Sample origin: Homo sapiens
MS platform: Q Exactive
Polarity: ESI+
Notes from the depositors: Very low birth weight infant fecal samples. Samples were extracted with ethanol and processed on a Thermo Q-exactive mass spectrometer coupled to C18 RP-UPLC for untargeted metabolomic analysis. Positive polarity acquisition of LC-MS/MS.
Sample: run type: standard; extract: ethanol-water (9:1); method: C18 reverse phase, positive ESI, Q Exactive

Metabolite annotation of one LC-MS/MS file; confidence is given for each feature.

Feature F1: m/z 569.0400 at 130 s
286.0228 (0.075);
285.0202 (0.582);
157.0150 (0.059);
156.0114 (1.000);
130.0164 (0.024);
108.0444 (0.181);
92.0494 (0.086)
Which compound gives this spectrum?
Composition C20H19Cl2N8O4S2+; not identified further. Estimated probability 1.00.
Annotated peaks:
- 92.0494 C6H6N+
- 108.0444 C6H6NO+

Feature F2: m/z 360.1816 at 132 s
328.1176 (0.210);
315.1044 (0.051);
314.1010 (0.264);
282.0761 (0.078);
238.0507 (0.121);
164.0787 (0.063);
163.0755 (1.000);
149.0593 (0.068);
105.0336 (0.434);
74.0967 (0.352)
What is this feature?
Composition C20H26NO5+; not identified further. Estimated probability 1.00.
Annotated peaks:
- 105.0336 C7H5O+
- 149.0593 C9H9O2+
- 163.0755 C10H11O2+

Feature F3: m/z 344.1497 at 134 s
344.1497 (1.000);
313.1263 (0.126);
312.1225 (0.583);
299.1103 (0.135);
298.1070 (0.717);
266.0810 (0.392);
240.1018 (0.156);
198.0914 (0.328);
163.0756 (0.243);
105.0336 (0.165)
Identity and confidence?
Ion C19H22NO5+, likely [M+H]+ of C19H21NO5; structure open. Estimated probability 0.90.
Annotated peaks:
- 105.0336 C7H5O+
- 163.0756 C10H11O2+
- 198.0914 C13H12NO+
- 240.1018 C15H14NO2+
- 266.0810 C16H12NO3+ (C3H10O2 lost)
- 298.1070 C17H16NO4+ (C2H6O lost)
- 312.1225 C18H18NO4+ (CH4O lost)
- 344.1497 precursor

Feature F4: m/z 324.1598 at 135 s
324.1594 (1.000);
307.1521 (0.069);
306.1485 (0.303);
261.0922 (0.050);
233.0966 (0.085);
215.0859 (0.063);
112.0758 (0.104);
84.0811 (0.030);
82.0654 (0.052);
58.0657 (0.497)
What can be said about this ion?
Ion C20H22NO3+, likely [M+H]+ of C20H21NO3; structure open. Estimated probability 0.92.
Annotated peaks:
- 58.0657 C3H8N+
- 82.0654 C5H8N+
- 84.0811 C5H10N+
- 112.0758 C6H10NO+
- 215.0859 C17H11+
- 233.0966 C17H13O+ (C3H9NO2 lost)
- 261.0922 C18H13O2+ (C2H9NO lost)
- 306.1485 C20H20NO2+ (H2O lost)
- 324.1594 precursor

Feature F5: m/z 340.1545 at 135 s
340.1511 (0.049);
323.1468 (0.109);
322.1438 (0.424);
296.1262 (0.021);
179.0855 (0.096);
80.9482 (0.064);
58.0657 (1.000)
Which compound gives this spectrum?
Composition C20H22NO4+; not identified further. Estimated probability 0.97.
Annotated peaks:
- 58.0657 C3H8N+
- 179.0855 C14H11+
- 322.1438 C20H20NO3+ (H2O lost)
- 340.1511 precursor
